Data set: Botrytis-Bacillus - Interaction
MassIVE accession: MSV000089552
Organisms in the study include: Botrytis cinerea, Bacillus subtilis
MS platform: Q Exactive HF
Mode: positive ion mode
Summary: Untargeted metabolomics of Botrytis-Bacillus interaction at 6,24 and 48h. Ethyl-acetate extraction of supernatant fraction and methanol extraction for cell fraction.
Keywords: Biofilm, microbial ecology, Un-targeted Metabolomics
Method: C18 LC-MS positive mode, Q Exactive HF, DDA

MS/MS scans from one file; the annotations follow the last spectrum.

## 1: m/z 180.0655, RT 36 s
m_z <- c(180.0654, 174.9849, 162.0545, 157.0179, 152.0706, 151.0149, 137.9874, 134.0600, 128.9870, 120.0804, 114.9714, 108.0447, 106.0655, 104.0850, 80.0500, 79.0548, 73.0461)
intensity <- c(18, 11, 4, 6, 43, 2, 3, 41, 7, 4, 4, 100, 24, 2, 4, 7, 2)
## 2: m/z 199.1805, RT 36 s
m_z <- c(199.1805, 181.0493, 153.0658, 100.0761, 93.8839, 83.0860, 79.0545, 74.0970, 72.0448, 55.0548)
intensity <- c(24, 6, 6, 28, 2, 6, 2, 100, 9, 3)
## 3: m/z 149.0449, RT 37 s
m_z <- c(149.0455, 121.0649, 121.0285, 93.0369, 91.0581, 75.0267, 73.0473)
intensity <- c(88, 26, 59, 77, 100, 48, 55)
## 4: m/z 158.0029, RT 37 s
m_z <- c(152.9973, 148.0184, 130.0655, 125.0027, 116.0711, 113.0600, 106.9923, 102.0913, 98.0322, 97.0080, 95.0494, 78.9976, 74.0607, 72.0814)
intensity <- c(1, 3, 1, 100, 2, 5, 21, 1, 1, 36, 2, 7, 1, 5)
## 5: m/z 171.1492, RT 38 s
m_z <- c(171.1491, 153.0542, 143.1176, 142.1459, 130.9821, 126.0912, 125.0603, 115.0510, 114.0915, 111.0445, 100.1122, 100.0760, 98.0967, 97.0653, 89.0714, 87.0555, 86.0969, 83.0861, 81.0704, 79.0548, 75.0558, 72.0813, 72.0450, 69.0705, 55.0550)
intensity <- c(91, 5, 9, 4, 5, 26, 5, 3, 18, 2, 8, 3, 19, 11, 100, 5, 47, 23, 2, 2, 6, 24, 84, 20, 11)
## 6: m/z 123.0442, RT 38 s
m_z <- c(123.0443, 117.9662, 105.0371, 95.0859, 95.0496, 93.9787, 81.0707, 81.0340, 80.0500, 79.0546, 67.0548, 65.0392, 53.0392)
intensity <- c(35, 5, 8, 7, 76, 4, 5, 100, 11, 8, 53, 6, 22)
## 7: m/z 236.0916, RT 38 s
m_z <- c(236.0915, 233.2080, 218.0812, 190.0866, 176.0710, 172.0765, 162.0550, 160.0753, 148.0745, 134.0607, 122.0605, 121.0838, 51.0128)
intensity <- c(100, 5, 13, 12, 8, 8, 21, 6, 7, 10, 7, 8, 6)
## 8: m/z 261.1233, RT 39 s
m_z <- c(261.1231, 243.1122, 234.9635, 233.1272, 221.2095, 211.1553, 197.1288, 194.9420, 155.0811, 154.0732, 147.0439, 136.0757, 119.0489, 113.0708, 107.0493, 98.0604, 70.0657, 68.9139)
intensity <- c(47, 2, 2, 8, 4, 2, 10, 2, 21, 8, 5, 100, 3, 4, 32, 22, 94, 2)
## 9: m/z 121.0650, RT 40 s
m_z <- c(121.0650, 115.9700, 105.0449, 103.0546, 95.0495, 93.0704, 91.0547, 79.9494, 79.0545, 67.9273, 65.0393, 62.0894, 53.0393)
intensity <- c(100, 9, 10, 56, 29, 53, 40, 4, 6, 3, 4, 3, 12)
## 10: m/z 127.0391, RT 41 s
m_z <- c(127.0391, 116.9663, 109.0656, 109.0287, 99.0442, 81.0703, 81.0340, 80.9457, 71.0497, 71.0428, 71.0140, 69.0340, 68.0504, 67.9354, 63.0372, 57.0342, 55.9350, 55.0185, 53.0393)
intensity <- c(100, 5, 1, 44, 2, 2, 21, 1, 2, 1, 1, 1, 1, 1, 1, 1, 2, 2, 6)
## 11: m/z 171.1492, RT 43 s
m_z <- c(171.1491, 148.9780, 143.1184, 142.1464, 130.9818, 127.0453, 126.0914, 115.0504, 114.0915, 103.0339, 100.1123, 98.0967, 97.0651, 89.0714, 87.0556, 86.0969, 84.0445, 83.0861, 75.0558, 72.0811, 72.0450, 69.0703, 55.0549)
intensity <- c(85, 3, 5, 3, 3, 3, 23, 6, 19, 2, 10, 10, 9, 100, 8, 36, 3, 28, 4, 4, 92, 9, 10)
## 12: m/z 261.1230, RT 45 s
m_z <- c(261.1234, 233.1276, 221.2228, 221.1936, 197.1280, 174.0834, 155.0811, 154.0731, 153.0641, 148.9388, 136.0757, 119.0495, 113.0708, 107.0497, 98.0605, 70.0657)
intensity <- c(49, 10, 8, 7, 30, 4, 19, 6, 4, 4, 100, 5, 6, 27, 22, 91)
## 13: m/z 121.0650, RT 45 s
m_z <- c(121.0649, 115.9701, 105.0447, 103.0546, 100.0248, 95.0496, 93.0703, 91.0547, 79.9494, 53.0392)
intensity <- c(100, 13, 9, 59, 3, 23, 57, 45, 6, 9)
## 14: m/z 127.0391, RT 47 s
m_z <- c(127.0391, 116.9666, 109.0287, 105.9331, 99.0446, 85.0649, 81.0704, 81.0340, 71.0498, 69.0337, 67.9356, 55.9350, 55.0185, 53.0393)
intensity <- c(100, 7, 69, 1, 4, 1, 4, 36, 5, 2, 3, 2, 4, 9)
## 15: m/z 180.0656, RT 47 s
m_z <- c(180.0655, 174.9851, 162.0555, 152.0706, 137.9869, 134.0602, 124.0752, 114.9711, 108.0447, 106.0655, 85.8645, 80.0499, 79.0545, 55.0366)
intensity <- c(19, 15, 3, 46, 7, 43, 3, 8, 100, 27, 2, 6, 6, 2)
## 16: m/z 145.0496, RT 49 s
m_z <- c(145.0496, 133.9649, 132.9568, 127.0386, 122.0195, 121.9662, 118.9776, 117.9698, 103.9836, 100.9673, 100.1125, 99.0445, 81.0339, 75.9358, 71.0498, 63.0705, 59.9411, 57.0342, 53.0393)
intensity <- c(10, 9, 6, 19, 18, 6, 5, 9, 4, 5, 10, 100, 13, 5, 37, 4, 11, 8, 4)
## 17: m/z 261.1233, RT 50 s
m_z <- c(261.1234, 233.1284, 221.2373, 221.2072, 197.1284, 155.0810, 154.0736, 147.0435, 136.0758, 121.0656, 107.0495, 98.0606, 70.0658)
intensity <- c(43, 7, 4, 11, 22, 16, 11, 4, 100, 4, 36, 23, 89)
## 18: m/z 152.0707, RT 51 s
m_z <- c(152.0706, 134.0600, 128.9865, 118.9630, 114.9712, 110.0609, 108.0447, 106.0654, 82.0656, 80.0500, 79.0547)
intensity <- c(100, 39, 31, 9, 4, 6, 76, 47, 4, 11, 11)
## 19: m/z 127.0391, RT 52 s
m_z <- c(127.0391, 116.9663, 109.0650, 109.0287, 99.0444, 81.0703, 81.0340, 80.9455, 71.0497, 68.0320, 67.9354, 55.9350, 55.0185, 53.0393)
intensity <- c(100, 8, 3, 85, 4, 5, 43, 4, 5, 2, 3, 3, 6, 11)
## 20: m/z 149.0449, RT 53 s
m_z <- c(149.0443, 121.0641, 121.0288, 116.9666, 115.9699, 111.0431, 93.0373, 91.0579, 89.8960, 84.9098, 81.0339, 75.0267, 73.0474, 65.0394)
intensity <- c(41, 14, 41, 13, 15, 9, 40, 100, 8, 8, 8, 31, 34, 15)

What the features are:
1 (180.0655): Ion formula C9H10NO3+; adduct and structure open.
Chance of each structure: alapyridaine, CC(C(=O)[O-])[n+]1cc(O)ccc1CO as [M+H-H2O]+, p=0.04 | 2-[2-formyl-5-(hydroxymethyl)pyrrol-1-yl]propanoic acid, CC(C(=O)O)n1c(C=O)ccc1CO as [M+H-H2O]+ (in silico), p=0.04 | CC1C(=O)OCc2ccc(C=O)n21 as [M+H]+, p=0.03 | not listed, p=0.89
Fragment ions: 180.0654 C9H10NO3+ precursor | 162.0545 C9H8NO2+ (H2O lost) | 152.0706 C8H10NO2+ (CO lost) | 134.0600 C8H8NO+ (CH2O2 lost) | 108.0447 C6H6NO+ (C3H4O2 lost) | 106.0655 C7H8N+ (C2H2O3 lost) | 80.0500 C5H6N+ | 79.0548 C6H7+
2 (199.1805): Likely formula C11H22N2O ([M+H]+, ion C11H23N2O+).
Chance of each structure for C11H22N2O [M+H]+: 3-cyclohexyl-1,1-diethylurea, CCN(CC)C(=O)NC1CCCCC1, p=0.20 | not listed, p=0.80
Fragment ions: 199.1805 C11H23N2O+ precursor | 100.0761 C5H10NO+ (C6H13N lost) | 83.0860 C6H11+ | 74.0970 C4H12N+ | 72.0448 C3H6NO+
3 (149.0449): Unknown.
4 (158.0029): Unassigned.
5 (171.1492): Likely formula C9H18N2O ([M+H]+, ion C9H19N2O+).
Chance of each structure for C9H18N2O [M+H]+: 3-Cyclohexyl-1,1-dimethylurea, CN(C)C(=O)NC1CCCCC1, p=0.37 | not listed, p=0.63
Fragment ions: 171.1491 C9H19N2O+ precursor | 143.1176 C7H15N2O+ (C2H4 lost) | 126.0912 C7H12NO+ (C2H7N lost) | 114.0915 C6H12NO+ (C3H7N lost) | 100.1122 C6H14N+ (C3H5NO lost) | 98.0967 C6H12N+ (C3H7NO lost) | 97.0653 C6H9O+ (C3H10N2 lost) | 89.0714 C3H9N2O+ (C6H10 lost) | 87.0555 C3H7N2O+ (C6H12 lost) | 86.0969 C5H12N+ (C4H7NO lost) | 83.0861 C6H11+ (C3H8N2O lost) | 75.0558 C2H7N2O+ (C7H12 lost) | 72.0813 C4H10N+ (C5H9NO lost) | 72.0450 C3H6NO+ (C6H13N lost) | 69.0705 C5H9+ | 55.0550 C4H7+
6 (123.0442): Ion formula C7H7O2+; adduct and structure open.
Fragment ions: 123.0443 C7H7O2+ precursor | 95.0496 C6H7O+ (CO lost) | 81.0340 C5H5O+ (C2H2O lost) | 79.0546 C6H7+ (CO2 lost) | 67.0548 C5H7+ (C2O2 lost) | 65.0392 C5H5+ (C2H2O2 lost) | 53.0392 C4H5+ (C3H2O2 lost)
7 (236.0916): Likely formula C12H13NO4 ([M+H]+, ion C12H14NO4+).
Fragment ions: 236.0915 C12H14NO4+ precursor | 218.0812 C12H12NO3+ (H2O lost) | 190.0866 C11H12NO2+ (CH2O2 lost) | 176.0710 C10H10NO2+ (C2H4O2 lost) | 172.0765 C11H10NO+ (CH2O2 + H2O lost) | 162.0550 C9H8NO2+ (C3H6O2 lost) | 160.0753 C10H10NO+ (C2H4O3 lost) | 134.0607 C8H8NO+ | 122.0605 C7H8NO+
8 (261.1233): Putatively cyclo(tyrosyl-prolyl) (C14H16N2O3, [M+H]+): O=C1C(Cc2ccc(O)cc2)N=C(O)C2CCCN12. Class: Organic acids and derivatives > Carboxylic acids and derivatives.
Fragment ions: 261.1231 C14H17N2O3+ precursor | 155.0811 C7H11N2O2+ (*C1N=C(O)C2CCCN2C1=O) | 147.0439 C9H7O2+ | 136.0757 C8H10NO+ tyrosine immonium | 119.0489 C8H7O+ | 113.0708 C5H9N2O+ | 107.0493 C7H7O+ hydroxybenzyl | 98.0604 C5H8NO+ | 70.0657 C4H8N+ pyrrolinium (proline/pyrrolidine immonium)
9 (121.0650): Ion formula C8H9O+; adduct and structure open.
Fragment ions: 121.0650 C8H9O+ precursor | 103.0546 C8H7+ (H2O lost) | 95.0495 C6H7O+ (C2H2 lost) | 93.0704 C7H9+ (CO lost) | 91.0547 C7H7+ (CH2O lost) | 79.0545 C6H7+ (C2H2O lost) | 65.0393 C5H5+ (C3H4O lost) | 53.0393 C4H5+ (C4H4O lost)
10 (127.0391): Ion formula C6H7O3+; adduct and structure open.
Fragment ions: 127.0391 C6H7O3+ precursor | 109.0287 C6H5O2+ (H2O lost) | 81.0340 C5H5O+ (CH2O2 lost) | 71.0497 C4H7O+ (C2O2 lost) | 55.0185 C3H3O+ (C3H4O2 lost) | 53.0393 C4H5+ (C2H2O3 lost)
11 (171.1492): Likely formula C9H18N2O ([M+H]+, ion C9H19N2O+).
Chance of each structure for C9H18N2O [M+H]+: 3-Cyclohexyl-1,1-dimethylurea, CN(C)C(=O)NC1CCCCC1, p=0.37 | not listed, p=0.63
Fragment ions: 171.1491 C9H19N2O+ precursor | 143.1184 C7H15N2O+ (C2H4 lost) | 126.0914 C7H12NO+ (C2H7N lost) | 114.0915 C6H12NO+ (C3H7N lost) | 100.1123 C6H14N+ (C3H5NO lost) | 98.0967 C6H12N+ (C3H7NO lost) | 97.0651 C6H9O+ (C3H10N2 lost) | 89.0714 C3H9N2O+ (C6H10 lost) | 87.0556 C3H7N2O+ (C6H12 lost) | 86.0969 C5H12N+ (C4H7NO lost) | 83.0861 C6H11+ (C3H8N2O lost) | 72.0811 C4H10N+ (C5H9NO lost) | 72.0450 C3H6NO+ (C6H13N lost) | 69.0703 C5H9+ | 55.0549 C4H7+
12 (261.1230): Neutral formula C14H16N2O3 ([M+H]+); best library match cyclo(tyrosyl-prolyl), SMILES O=C1C(Cc2ccc(O)cc2)N=C(O)C2CCCN12. Belongs to Carboxylic acids and derivatives.
Fragment ions: 261.1234 C14H17N2O3+ precursor | 155.0811 C7H11N2O2+ (*C1N=C(O)C2CCCN2C1=O) | 136.0757 C8H10NO+ tyrosine immonium | 119.0495 C8H7O+ | 113.0708 C5H9N2O+ | 107.0497 C7H7O+ hydroxybenzyl | 98.0605 C5H8NO+ | 70.0657 C4H8N+ pyrrolinium (proline/pyrrolidine immonium)
13 (121.0650): Ion formula C8H9O+; adduct and structure open.
Fragment ions: 121.0649 C8H9O+ precursor | 103.0546 C8H7+ (H2O lost) | 95.0496 C6H7O+ (C2H2 lost) | 93.0703 C7H9+ (CO lost) | 91.0547 C7H7+ (CH2O lost) | 53.0392 C4H5+ (C4H4O lost)
14 (127.0391): Ion formula C6H7O3+; adduct and structure open.
Fragment ions: 127.0391 C6H7O3+ precursor | 109.0287 C6H5O2+ (H2O lost) | 99.0446 C5H7O2+ (CO lost) | 81.0340 C5H5O+ (CH2O2 lost) | 71.0498 C4H7O+ (C2O2 lost) | 55.0185 C3H3O+ (C3H4O2 lost) | 53.0393 C4H5+ (C2H2O3 lost)
15 (180.0656): Ion formula C9H10NO3+; adduct and structure open.
Chance of each structure: 2-[2-formyl-5-(hydroxymethyl)pyrrol-1-yl]propanoic acid, CC(C(=O)O)n1c(C=O)ccc1CO as [M+H-H2O]+ (in silico), p=0.17 | CC1C(=O)OCc2ccc(C=O)n21 as [M+H]+, p=0.04 | not listed, p=0.79
Fragment ions: 180.0655 C9H10NO3+ precursor | 152.0706 C8H10NO2+ (CO lost) | 134.0602 C8H8NO+ (CH2O2 lost) | 108.0447 C6H6NO+ (C3H4O2 lost) | 106.0655 C7H8N+ (C2H2O3 lost) | 80.0499 C5H6N+ | 79.0545 C6H7+
16 (145.0496): Ion formula C6H9O4+; adduct and structure open. Possibly formed in the source.
Fragment ions: 145.0496 C6H9O4+ precursor | 127.0386 C6H7O3+ (H2O lost) | 99.0445 C5H7O2+ (CH2O2 lost) | 81.0339 C5H5O+ (CH2O2 + H2O lost) | 71.0498 C4H7O+ (C2H2O3 lost) | 57.0342 C3H5O+ (C3H4O3 lost) | 53.0393 C4H5+ (C2H4O4 lost)
17 (261.1233): [M+H]+ of cyclo(tyrosyl-prolyl) (C14H16N2O3); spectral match. O=C1C(Cc2ccc(O)cc2)N=C(O)C2CCCN12. Belongs to Organic acids and derivatives > Carboxylic acids and derivatives.
Fragment ions: 261.1234 C14H17N2O3+ precursor | 233.1284 C13H17N2O2+ (CO lost) | 155.0810 C7H11N2O2+ (*C1N=C(O)C2CCCN2C1=O) | 154.0736 C7H10N2O2+• | 147.0435 C9H7O2+ | 136.0758 C8H10NO+ tyrosine immonium | 107.0495 C7H7O+ hydroxybenzyl | 98.0606 C5H8NO+ | 70.0658 C4H8N+ pyrrolinium (proline/pyrrolidine immonium)
18 (152.0707): Ion formula C8H10NO2+; adduct and structure open. Possibly formed in the source.
Fragment ions: 152.0706 C8H10NO2+ precursor | 134.0600 C8H8NO+ (H2O lost) | 110.0609 C6H8NO+ (C2H2O lost) | 108.0447 C6H6NO+ (C2H4O lost) | 106.0654 C7H8N+ (CH2O2 lost) | 82.0656 C5H8N+ (C3H2O2 lost) | 80.0500 C5H6N+ (C3H4O2 lost) | 79.0547 C6H7+ (C2H3NO2 lost)
19 (127.0391): Ion formula C6H7O3+; adduct and structure open.
Fragment ions: 127.0391 C6H7O3+ precursor | 109.0287 C6H5O2+ (H2O lost) | 99.0444 C5H7O2+ (CO lost) | 81.0340 C5H5O+ (CH2O2 lost) | 71.0497 C4H7O+ (C2O2 lost) | 55.0185 C3H3O+ (C3H4O2 lost) | 53.0393 C4H5+ (C2H2O3 lost)
20 (149.0449): Unknown.
